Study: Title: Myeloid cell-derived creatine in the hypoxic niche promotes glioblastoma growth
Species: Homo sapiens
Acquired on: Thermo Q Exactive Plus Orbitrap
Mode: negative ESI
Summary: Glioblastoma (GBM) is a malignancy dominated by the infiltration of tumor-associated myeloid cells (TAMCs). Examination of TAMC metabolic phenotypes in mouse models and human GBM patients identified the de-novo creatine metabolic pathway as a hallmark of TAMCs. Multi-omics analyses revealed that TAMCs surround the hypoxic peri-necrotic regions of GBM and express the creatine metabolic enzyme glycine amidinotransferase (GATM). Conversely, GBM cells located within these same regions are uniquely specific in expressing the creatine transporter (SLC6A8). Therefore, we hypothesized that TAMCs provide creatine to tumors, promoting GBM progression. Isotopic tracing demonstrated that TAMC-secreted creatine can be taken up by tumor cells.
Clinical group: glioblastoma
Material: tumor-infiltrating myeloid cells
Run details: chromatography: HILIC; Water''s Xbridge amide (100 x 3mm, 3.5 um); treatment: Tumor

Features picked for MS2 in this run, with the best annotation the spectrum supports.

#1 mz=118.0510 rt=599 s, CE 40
dominant: m/z 59.014 [C2H3O2- loss of C2H5NO]
minor: m/z 72.009, 74.025, 118.051 [C4H8NO3- (precursor)]
ID: Likely formula C4H9NO3 ([M-H]-, ion C4H8NO3-). Class: Carboxylic acids and derivatives. Estimated probability 0.95.
Structure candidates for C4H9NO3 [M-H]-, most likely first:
  threonine, CC(O)C(N)C(=O)O, p=44%
  N-hydroxy-N-(2-hydroxyethyl)acetamide, CC(=O)N(O)CCO, p=9%
  .gamma.-Amino-.beta.-hydroxybutyric acid, NCC(O)CC(=O)O, p=8%
  N-ethoxy-N-hydroxyacetamide, CCON(O)C(C)=O, p=8%
  N-hydroxy-N-(1-hydroxyethyl)acetamide, CC(=O)N(O)C(C)O, p=5%
  other, p=26%

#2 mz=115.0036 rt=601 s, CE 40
dominant: m/z 59.014 [C2H3O2- loss of C2O2], 71.014 [C3H3O2- loss of CO2], 71.050
ID: The ion is C4H3O4-. Estimated probability 1.00.

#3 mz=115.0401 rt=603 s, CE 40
dominant: m/z 59.014 [C2H3O2- loss of C3H4O], 71.014 [C3H3O2- loss of C2H4O], 71.050 [C4H7O- loss of CO2], 115.040 [C5H7O3- (precursor)]
ID: Likely formula C5H8O3 ([M-H]-, ion C5H7O3-). Estimated probability 0.96.
Structure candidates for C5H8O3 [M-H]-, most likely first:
  5-oxopentanoate, O=CCCCC(=O)O, p=18%
  other, p=82%

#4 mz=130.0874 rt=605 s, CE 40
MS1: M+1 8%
dominant: m/z 130.087 [C6H12NO2- (precursor)]
minor: m/z 59.907, 78.095, 88.041 [C3H6NO2- loss of C3H6]
ID: The ion is C6H12NO2-. Estimated probability 0.98.

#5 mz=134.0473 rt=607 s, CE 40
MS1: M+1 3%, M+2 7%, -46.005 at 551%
dominant: m/z 134.047 [C5H4N5- (precursor)]
minor: m/z 83.918, 91.055, 107.036 [C4H3N4- loss of HCN]
ID: The ion is C5H4N5-. Estimated probability 0.93.

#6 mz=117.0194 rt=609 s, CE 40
dominant: m/z 73.030 [C3H5O2- loss of CO2]
intermediate: m/z 59.014 [C2H3O2- loss of C2H2O2], 117.019 [C4H5O4- (precursor)]
minor: m/z 71.050, 75.009, 76.033, 99.008 [C4H3O3- loss of H2O]
ID: The ion is C4H5O4-. Estimated probability 1.00.

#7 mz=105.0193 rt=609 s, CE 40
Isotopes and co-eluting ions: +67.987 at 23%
dominant: m/z 59.014 [C2H3O2- loss of CH2O2]
intermediate: m/z 90.904, 105.019 [C3H5O4- (precursor)]
ID: The ion is C3H5O4-. Estimated probability 1.00.

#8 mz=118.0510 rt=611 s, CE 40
dominant: m/z 59.014 [C2H3O2- loss of C2H5NO]
minor: m/z 72.009, 74.025 [C2H4NO2- loss of C2H4O], 118.051 [C4H8NO3- (precursor)]
ID: Likely formula C4H9NO3 ([M-H]-, ion C4H8NO3-). Class: Carboxylic acids and derivatives. Estimated probability 0.95.
Structure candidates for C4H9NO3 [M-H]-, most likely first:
  threonine, CC(O)C(N)C(=O)O, p=44%
  N-hydroxy-N-(2-hydroxyethyl)acetamide, CC(=O)N(O)CCO, p=9%
  .gamma.-Amino-.beta.-hydroxybutyric acid, NCC(O)CC(=O)O, p=8%
  N-ethoxy-N-hydroxyacetamide, CCON(O)C(C)=O, p=8%
  N-hydroxy-N-(1-hydroxyethyl)acetamide, CC(=O)N(O)C(C)O, p=5%
  other, p=26%

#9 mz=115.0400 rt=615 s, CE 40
dominant: m/z 71.050 [C4H7O- loss of CO2], 115.040 [C5H7O3- (precursor)]
intermediate: m/z 59.014 [C2H3O2- loss of C3H4O], 81.104, 93.946
ID: Likely formula C5H8O3 ([M-H]-, ion C5H7O3-). Estimated probability 0.98.
Structure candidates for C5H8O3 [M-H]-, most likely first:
  5-oxopentanoate, O=CCCCC(=O)O, p=30%
  3-Oxopentanoic acid, CCC(=O)CC(=O)O, p=8%
  5-hydroxypent-4-enoic acid, O=C(O)CCC=CO (in silico), p=3%
  other, p=59%

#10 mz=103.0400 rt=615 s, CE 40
dominant: m/z 57.034 [C3H5O- loss of CH2O2], 59.014 [C2H3O2- loss of C2H4O], 73.030 [C3H5O2- loss of CH2O], 103.040 [C4H7O3- (precursor)]
intermediate: m/z 54.058, 61.051, 75.076
ID: The ion is C4H7O3-. Estimated probability 1.00.

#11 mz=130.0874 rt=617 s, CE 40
dominant: m/z 130.087 [C6H12NO2- (precursor)]
minor: m/z 62.924, 66.921, 88.041 [C3H6NO2- loss of C3H6]
ID: The ion is C6H12NO2-. Estimated probability 0.99.

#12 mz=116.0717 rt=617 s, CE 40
dominant: m/z 116.072 [C5H10NO2- (precursor)]
minor: m/z 59.014 [C2H3O2- loss of C3H7N], 72.045 [C3H6NO- loss of C2H4O], 73.030 [C3H5O2- loss of C2H5N], 74.025 [C2H4NO2- loss of C3H6], 89.015, 90.988, 98.024
ID: The ion is C5H10NO2-. Estimated probability 1.00.

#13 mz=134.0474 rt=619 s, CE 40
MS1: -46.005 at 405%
dominant: m/z 134.047 [C5H4N5- (precursor)]
minor: m/z 60.885, 89.871, 92.025 [C4H2N3- loss of CH2N2], 103.953, 107.036 [C4H3N4- loss of HCN]
ID: The ion is C5H4N5-. Estimated probability 1.00.

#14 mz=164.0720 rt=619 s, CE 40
dominant: m/z 147.046 [C9H7O2- loss of NH3]
intermediate: m/z 72.009 [C2H2NO2- loss of C7H8], 164.072 [C9H10NO2- (precursor)]
minor: m/z 59.063, 142.868, 155.958
ID: Phenylalanine, NC(Cc1ccccc1)C(=O)O; C9H11NO2, [M-H]-. No standard was run. Class: Carboxylic acids and derivatives. Estimated probability 0.93.
Structure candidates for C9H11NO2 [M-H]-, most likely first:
  Phenylalanine, NC(Cc1ccccc1)C(=O)O, p=93%
  other, p=7%

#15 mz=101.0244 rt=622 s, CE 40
dominant: m/z 59.014 [C2H3O2- loss of C2H2O], 60.017, 73.030 [C3H5O2- loss of CO], 101.024 [C4H5O3- (precursor)]
intermediate: m/z 57.034 [C3H5O- loss of CO2], 61.018
ID: Likely formula C4H6O3 ([M-H]-, ion C4H5O3-). Estimated probability 0.98.
Structure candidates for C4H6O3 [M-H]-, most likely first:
  2-Oxobutyric acid, CCC(=O)C(=O)O, p=6%
  3-hydroxybut-2-enoic acid, CC(O)=CC(=O)O, p=6%
  Methylmalonic acid semialdehyde, CC(C=O)C(=O)O, p=4%
  other, p=84%

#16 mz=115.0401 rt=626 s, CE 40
dominant: m/z 59.013 [C2H3O2- loss of C3H4O], 71.050 [C4H7O- loss of CO2], 115.040 [C5H7O3- (precursor)]
ID: Likely formula C5H8O3 ([M-H]-, ion C5H7O3-). Estimated probability 0.94.
Structure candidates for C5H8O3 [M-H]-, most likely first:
  3-hydroxypent-2-enoic acid, CCC(O)=CC(=O)O, p=10%
  5-oxopentanoate, O=CCCCC(=O)O, p=8%
  other, p=82%

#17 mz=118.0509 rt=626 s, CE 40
dominant: m/z 59.014 [C2H3O2- loss of C2H5NO]
minor: m/z 72.009, 74.025, 118.051 [C4H8NO3- (precursor)]
ID: Likely formula C4H9NO3 ([M-H]-, ion C4H8NO3-). Class: Carboxylic acids and derivatives. Estimated probability 0.95.
Structure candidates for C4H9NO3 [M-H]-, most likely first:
  threonine, CC(O)C(N)C(=O)O, p=44%
  N-hydroxy-N-(2-hydroxyethyl)acetamide, CC(=O)N(O)CCO, p=9%
  .gamma.-Amino-.beta.-hydroxybutyric acid, NCC(O)CC(=O)O, p=8%
  N-ethoxy-N-hydroxyacetamide, CCON(O)C(C)=O, p=8%
  N-hydroxy-N-(1-hydroxyethyl)acetamide, CC(=O)N(O)C(C)O, p=5%
  other, p=26%

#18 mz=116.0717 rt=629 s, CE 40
dominant: m/z 116.072 [C5H10NO2- (precursor)]
minor: m/z 59.014 [C2H3O2- loss of C3H7N], 63.902, 72.046 [C3H6NO- loss of C2H4O], 72.972, 73.030 [C3H5O2- loss of C2H5N], 74.025 [C2H4NO2- loss of C3H6], 89.015, 98.025, 102.969
ID: The ion is C5H10NO2-. Class: Carboxylic acids and derivatives. Estimated probability 1.00.

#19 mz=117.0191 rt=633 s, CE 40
dominant: m/z 59.014 [C2H3O2- loss of C2H2O2], 73.030 [C3H5O2- loss of CO2]
intermediate: m/z 117.019 [C4H5O4- (precursor)]
minor: m/z 71.050, 99.009 [C4H3O3- loss of H2O]
ID: Likely formula C4H6O4 ([M-H]-, ion C4H5O4-). Estimated probability 0.98.

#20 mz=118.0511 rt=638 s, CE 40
dominant: m/z 59.014 [C2H3O2- loss of C2H5NO]
minor: m/z 72.009, 74.025, 76.970, 118.051 [C4H8NO3- (precursor)]
ID: Likely formula C4H9NO3 ([M-H]-, ion C4H8NO3-). Class: Carboxylic acids and derivatives. Estimated probability 0.95.
Structure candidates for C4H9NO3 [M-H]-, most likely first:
  threonine, CC(O)C(N)C(=O)O, p=44%
  N-hydroxy-N-(2-hydroxyethyl)acetamide, CC(=O)N(O)CCO, p=9%
  .gamma.-Amino-.beta.-hydroxybutyric acid, NCC(O)CC(=O)O, p=8%
  N-ethoxy-N-hydroxyacetamide, CCON(O)C(C)=O, p=8%
  N-hydroxy-N-(1-hydroxyethyl)acetamide, CC(=O)N(O)C(C)O, p=5%
  other, p=26%

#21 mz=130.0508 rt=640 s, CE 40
dominant: m/z 88.041 [C3H6NO2- loss of C2H2O], 130.051 [C5H8NO3- (precursor)]
intermediate: m/z 112.039 [C5H6NO2- loss of H2O]
ID: Likely formula C5H9NO3 ([M-H]-, ion C5H8NO3-). Class: Carboxylic acids and derivatives. Estimated probability 0.93.
Structure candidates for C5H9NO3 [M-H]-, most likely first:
  N-acetylalanine, CC(=O)NC(C)C(=O)O, p=14%
  4-hydroxyproline, O=C(O)C1CC(O)CN1, p=10%
  other, p=76%

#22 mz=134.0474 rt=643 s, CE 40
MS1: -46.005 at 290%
dominant: m/z 134.047 [C5H4N5- (precursor)]
minor: m/z 79.051, 92.026 [C4H2N3- loss of CH2N2], 107.036 [C4H3N4- loss of HCN]
ID: The ion is C5H4N5-. Estimated probability 1.00.

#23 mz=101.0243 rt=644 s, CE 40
dominant: m/z 56.996, 57.034 [C3H5O- loss of CO2], 59.014 [C2H3O2- loss of C2H2O], 73.029 [C3H5O2- loss of CO], 101.024 [C4H5O3- (precursor)]
intermediate: m/z 60.017
ID: Likely formula C4H6O3 ([M-H]-, ion C4H5O3-). Estimated probability 0.99.

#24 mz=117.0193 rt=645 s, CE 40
dominant: m/z 59.014 [C2H3O2- loss of C2H2O2], 73.030 [C3H5O2- loss of CO2]
intermediate: m/z 117.019 [C4H5O4- (precursor)]
minor: m/z 55.921, 75.009 [C2H3O3- loss of C2H2O], 98.061, 99.009 [C4H3O3- loss of H2O]
ID: Likely formula C4H6O4 ([M-H]-, ion C4H5O4-). Estimated probability 0.95.
Structure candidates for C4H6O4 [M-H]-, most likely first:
  Succinic acid, O=C(O)CCC(=O)O, p=37%
  other, p=63%

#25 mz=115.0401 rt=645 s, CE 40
dominant: m/z 71.050 [C4H7O- loss of CO2], 115.040 [C5H7O3- (precursor)]
intermediate: m/z 59.014 [C2H3O2- loss of C3H4O], 83.089, 106.984
ID: Likely formula C5H8O3 ([M-H]-, ion C5H7O3-). Estimated probability 0.96.
Structure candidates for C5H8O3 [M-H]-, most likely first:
  3-Oxopentanoic acid, CCC(=O)CC(=O)O, p=30%
  5-oxopentanoate, O=CCCCC(=O)O, p=10%
  4-hydroxypent-2-enoic acid, CC(O)C=CC(=O)O, p=7%
  other, p=53%

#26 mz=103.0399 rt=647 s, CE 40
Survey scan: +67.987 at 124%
dominant: m/z 59.014 [C2H3O2- loss of C2H4O], 103.040 [C4H7O3- (precursor)]
intermediate: m/z 57.034 [C3H5O- loss of CH2O2], 73.030 [C3H5O2- loss of CH2O], 83.936
ID: The ion is C4H7O3-. Class: Organooxygen compounds. Estimated probability 1.00.

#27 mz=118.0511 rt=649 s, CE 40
dominant: m/z 59.014 [C2H3O2- loss of C2H5NO]
minor: m/z 72.009, 74.025 [C2H4NO2- loss of C2H4O], 118.051 [C4H8NO3- (precursor)]
ID: Likely formula C4H9NO3 ([M-H]-, ion C4H8NO3-). Class: Carboxylic acids and derivatives. Estimated probability 0.95.
Structure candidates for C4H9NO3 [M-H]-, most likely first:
  threonine, CC(O)C(N)C(=O)O, p=44%
  N-hydroxy-N-(2-hydroxyethyl)acetamide, CC(=O)N(O)CCO, p=9%
  .gamma.-Amino-.beta.-hydroxybutyric acid, NCC(O)CC(=O)O, p=8%
  N-ethoxy-N-hydroxyacetamide, CCON(O)C(C)=O, p=8%
  N-hydroxy-N-(1-hydroxyethyl)acetamide, CC(=O)N(O)C(C)O, p=5%
  other, p=26%

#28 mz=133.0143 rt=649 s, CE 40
dominant: m/z 115.004 [C4H3O4- loss of H2O]
intermediate: m/z 59.014 [C2H3O2- loss of C2H2O3], 71.014 [C3H3O2- loss of CH2O3], 133.014 [C4H5O5- (precursor)]
minor: m/z 113.139
ID: The ion is C4H5O5-. Estimated probability 1.00.

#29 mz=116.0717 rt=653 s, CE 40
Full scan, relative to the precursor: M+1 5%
dominant: m/z 116.072 [C5H10NO2- (precursor)]
minor: m/z 59.014 [C2H3O2- loss of C3H7N], 60.086, 67.936, 73.030 [C3H5O2- loss of C2H5N], 74.025 [C2H4NO2- loss of C3H6], 88.041 [C3H6NO2- loss of C2H4], 89.015, 98.025
ID: The ion is C5H10NO2-. Class: Carboxylic acids and derivatives. Estimated probability 1.00.
